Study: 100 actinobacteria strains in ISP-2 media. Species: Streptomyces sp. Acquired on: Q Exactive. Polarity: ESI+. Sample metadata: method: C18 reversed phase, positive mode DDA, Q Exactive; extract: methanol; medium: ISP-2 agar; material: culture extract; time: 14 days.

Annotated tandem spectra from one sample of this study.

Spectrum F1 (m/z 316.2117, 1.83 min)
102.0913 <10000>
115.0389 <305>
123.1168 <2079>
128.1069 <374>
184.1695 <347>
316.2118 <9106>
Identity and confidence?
C16H30NO5+; most likely C16H29NO5 as [M+H]+. No structure assigned.
Peak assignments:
102.0913 C5H12NO+
123.1168 C9H15+ (loss of C7H15NO5)
316.2118 precursor
Candidates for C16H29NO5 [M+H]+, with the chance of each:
COC(=O)CCC(=O)OCCN1C(C)(C)CC(O)CC1(C)C (0.11)
CC1(C)CC(OC(=O)CCCC(=O)O)CC(C)(C)N1CCO (in silico) (0.03)
COC(=O)CCC(=O)OC1CC(C)(C)N(CCO)C(C)(C)C1 (in silico) (0.03)
not listed (0.83)

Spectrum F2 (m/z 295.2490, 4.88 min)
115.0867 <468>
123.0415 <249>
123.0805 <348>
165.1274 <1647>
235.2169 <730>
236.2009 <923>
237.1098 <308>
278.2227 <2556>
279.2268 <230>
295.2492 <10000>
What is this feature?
C16H31N4O+; most likely C16H30N4O as [M+H]+. No structure assigned.
Peak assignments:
115.0867 C5H11N2O+ (loss of C11H20N2)
165.1274 C11H17O+ (loss of C5H14N4)
235.2169 C15H27N2+ (loss of CH4N2O)
236.2009 C15H26NO+ (loss of CH5N3)
278.2227 C16H28N3O+ (loss of NH3)
295.2492 precursor

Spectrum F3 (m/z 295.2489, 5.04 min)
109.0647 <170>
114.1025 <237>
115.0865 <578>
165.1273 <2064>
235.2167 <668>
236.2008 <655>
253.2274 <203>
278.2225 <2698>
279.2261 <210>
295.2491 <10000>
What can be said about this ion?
C16H31N4O+; most likely C16H30N4O as [M+H]+. No structure assigned.
Peak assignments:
109.0647 C7H9O+ (loss of C9H22N4)
114.1025 C5H12N3+ (loss of C11H19NO)
115.0865 C5H11N2O+ (loss of C11H20N2)
165.1273 C11H17O+ (loss of C5H14N4)
235.2167 C15H27N2+ (loss of CH4N2O)
236.2008 C15H26NO+ (loss of CH5N3)
253.2274 C15H29N2O+ (loss of CH2N2)
278.2225 C16H28N3O+ (loss of NH3)
295.2491 precursor

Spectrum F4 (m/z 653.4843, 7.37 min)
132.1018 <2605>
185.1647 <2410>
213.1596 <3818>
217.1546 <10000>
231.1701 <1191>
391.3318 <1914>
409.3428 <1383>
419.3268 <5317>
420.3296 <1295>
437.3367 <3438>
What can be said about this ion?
Not annotated.

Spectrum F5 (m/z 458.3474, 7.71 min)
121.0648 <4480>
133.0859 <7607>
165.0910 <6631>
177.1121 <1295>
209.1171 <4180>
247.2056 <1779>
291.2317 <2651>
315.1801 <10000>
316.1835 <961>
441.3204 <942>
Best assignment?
C25H48NO6+; most likely C25H44O6 as [M+NH4]+. No structure assigned. Class: Benzene and substituted derivatives.
Peak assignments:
121.0648 C8H9O+
165.0910 C10H13O2+
209.1171 C12H17O3+
247.2056 C17H27O+
315.1801 C16H27O6+ (loss of C9H21N)
441.3204 C25H45O6+ (loss of NH3)
Candidates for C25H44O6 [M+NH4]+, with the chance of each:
CCCCCCC(C)(C)c1ccc(OCCOCCOCCOCCOCCO)cc1 (0.43)
CCCCCCCCCc1ccc(OCCOCCOCCOCCOCCO)cc1 (0.11)
CCCCCC(C)(CC)c1ccc(OCCOCCOCCOCCOCCO)cc1 (0.04)
CCC(C)CCC(CC)c1ccc(OCCOCCOCCOCCOCCO)cc1 (0.04)
not listed (0.38)

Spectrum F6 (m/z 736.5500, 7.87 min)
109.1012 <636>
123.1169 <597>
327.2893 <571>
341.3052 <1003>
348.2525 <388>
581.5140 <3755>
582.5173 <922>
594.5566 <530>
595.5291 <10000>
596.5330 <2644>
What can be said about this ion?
The ion is C39H79NO9P+. Class: Glycerophospholipids.
Peak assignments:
109.1012 C8H13+
123.1169 C9H15+
327.2893 C20H39O3+
341.3052 C21H41O3+
581.5140 C36H69O5+ (loss of C3H10NO4P)
595.5291 C37H71O5+ (loss of C2H8NO4P)

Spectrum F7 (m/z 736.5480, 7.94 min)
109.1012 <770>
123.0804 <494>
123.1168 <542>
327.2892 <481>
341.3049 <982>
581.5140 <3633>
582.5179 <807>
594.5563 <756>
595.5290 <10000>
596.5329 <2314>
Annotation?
The ion is C39H79NO9P+. Class: Glycerophospholipids.
Peak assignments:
109.1012 C8H13+
123.1168 C9H15+
327.2892 C20H39O3+
341.3049 C21H41O3+
581.5140 C36H69O5+ (loss of C3H10NO4P)
595.5290 C37H71O5+ (loss of C2H8NO4P)

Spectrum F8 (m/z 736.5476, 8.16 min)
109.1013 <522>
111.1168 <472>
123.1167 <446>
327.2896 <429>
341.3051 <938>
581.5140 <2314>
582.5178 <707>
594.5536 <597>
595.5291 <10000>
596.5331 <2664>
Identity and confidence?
The ion is C39H79NO9P+.
Peak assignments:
109.1013 C8H13+
111.1168 C8H15+
123.1167 C9H15+
327.2896 C20H39O3+
341.3051 C21H41O3+
581.5140 C36H69O5+ (loss of C3H10NO4P)
595.5291 C37H71O5+ (loss of C2H8NO4P)

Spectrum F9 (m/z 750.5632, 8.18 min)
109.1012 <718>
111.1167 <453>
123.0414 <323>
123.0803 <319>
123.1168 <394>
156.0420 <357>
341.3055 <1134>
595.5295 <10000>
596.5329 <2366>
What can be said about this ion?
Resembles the [M+H]+ spectrum of PC 30:0 (m/z 706.5381); the precursor differs by +C2H4O. Likely C40H80NO9P, observed as [M+H]+. Treat the relationship as a lead only.
Peak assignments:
109.1012 C8H13+
111.1167 C8H15+
123.1168 C9H15+
156.0420 C3H11NO4P+
595.5295 C37H71O5+ (loss of C3H10NO4P)

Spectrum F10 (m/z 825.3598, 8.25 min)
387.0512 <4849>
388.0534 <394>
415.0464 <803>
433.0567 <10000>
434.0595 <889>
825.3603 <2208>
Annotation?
Unassigned.

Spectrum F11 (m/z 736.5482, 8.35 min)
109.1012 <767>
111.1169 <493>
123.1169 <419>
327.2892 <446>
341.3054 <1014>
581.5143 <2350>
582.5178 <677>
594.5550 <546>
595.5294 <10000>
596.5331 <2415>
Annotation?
The ion is C39H79NO9P+.
Peak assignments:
109.1012 C8H13+
111.1169 C8H15+
123.1169 C9H15+
327.2892 C20H39O3+
341.3054 C21H41O3+
581.5143 C36H69O5+ (loss of C3H10NO4P)
595.5294 C37H71O5+ (loss of C2H8NO4P)

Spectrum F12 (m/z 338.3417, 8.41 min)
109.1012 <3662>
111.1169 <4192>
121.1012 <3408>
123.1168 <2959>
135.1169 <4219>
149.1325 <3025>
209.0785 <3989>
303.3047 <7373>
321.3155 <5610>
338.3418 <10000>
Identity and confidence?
Tentative: FA 22:1 amide (C22H43NO, [M+H]+).
Peak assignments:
109.1012 C8H13+
111.1169 C8H15+
121.1012 C9H13+
123.1168 C9H15+
135.1169 C10H15+
149.1325 C11H17+ (loss of C11H27NO)
303.3047 C22H39+ (loss of H2O + NH3)
321.3155 C22H41O+ (loss of NH3)
338.3418 precursor

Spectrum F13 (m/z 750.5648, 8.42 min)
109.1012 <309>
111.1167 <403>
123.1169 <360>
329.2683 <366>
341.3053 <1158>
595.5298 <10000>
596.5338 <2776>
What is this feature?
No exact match. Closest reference: PC 30:0 ([M+H]+ 706.5381), shifted by +44.0262 (+C2H4O). Likely C40H80NO9P, observed as [M+H]+. The scaffold is a hypothesis.
Peak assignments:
109.1012 C8H13+
111.1167 C8H15+
123.1169 C9H15+
595.5298 C37H71O5+ (loss of C3H10NO4P)

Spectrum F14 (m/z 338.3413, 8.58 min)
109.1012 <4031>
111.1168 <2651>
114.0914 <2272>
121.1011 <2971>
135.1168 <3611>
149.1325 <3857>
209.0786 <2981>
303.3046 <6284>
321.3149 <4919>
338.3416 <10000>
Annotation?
Level 3: C22H43NO | [M+H]+ | FA 22:1 amide or isomer.
Peak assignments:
109.1012 C8H13+
111.1168 C8H15+
114.0914 C6H12NO+
121.1011 C9H13+
135.1168 C10H15+
149.1325 C11H17+ (loss of C11H27NO)
303.3046 C22H39+ (loss of H2O + NH3)
321.3149 C22H41O+ (loss of NH3)
338.3416 precursor

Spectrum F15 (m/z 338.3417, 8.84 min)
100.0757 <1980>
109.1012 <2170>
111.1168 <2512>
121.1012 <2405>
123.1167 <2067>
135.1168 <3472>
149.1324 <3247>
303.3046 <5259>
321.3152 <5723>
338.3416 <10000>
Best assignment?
C22H43NO, [M+H]+: FA 22:1 amide or an isomer (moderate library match).
Peak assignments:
109.1012 C8H13+
111.1168 C8H15+
121.1012 C9H13+
123.1167 C9H15+
135.1168 C10H15+
149.1324 C11H17+ (loss of C11H27NO)
303.3046 C22H39+ (loss of H2O + NH3)
321.3152 C22H41O+ (loss of NH3)
338.3416 precursor

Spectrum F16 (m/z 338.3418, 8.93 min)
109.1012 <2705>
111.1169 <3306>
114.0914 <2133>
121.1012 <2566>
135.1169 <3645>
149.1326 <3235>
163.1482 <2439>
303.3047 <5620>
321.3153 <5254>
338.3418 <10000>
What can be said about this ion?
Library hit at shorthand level: FA 22:1 amide | C22H43NO | [M+H]+. The chain is known only by its carbons and double bonds.
Peak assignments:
109.1012 C8H13+
111.1169 C8H15+
114.0914 C6H12NO+
121.1012 C9H13+
135.1169 C10H15+
149.1326 C11H17+ (loss of C11H27NO)
163.1482 C12H19+ (loss of C10H25NO)
303.3047 C22H39+ (loss of H2O + NH3)
321.3153 C22H41O+ (loss of NH3)
338.3418 precursor

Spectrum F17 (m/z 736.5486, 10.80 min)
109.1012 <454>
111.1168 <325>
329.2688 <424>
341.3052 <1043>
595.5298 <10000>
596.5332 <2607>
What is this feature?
The ion is C39H79NO9P+.
Peak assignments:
109.1012 C8H13+
329.2688 C19H37O4+
341.3052 C21H41O3+
595.5298 C37H71O5+ (loss of C2H8NO4P)

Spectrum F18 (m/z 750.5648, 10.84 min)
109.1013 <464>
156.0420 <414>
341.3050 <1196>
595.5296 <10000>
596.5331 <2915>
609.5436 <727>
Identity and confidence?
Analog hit: PC 30:0 | [M+H]+ | delta +44.0262 | +C2H4O. That gives C40H80NO9P ([M+H]+). Treat the relationship as a lead only.
Peak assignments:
109.1013 C8H13+
156.0420 C3H11NO4P+
595.5296 C37H71O5+ (loss of C3H10NO4P)

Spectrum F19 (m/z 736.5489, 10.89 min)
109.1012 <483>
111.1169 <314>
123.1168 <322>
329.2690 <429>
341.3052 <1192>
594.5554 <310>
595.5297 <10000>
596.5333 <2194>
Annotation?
The ion is C39H79NO9P+.
Peak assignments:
109.1012 C8H13+
329.2690 C19H37O4+
341.3052 C21H41O3+
595.5297 C37H71O5+ (loss of C2H8NO4P)
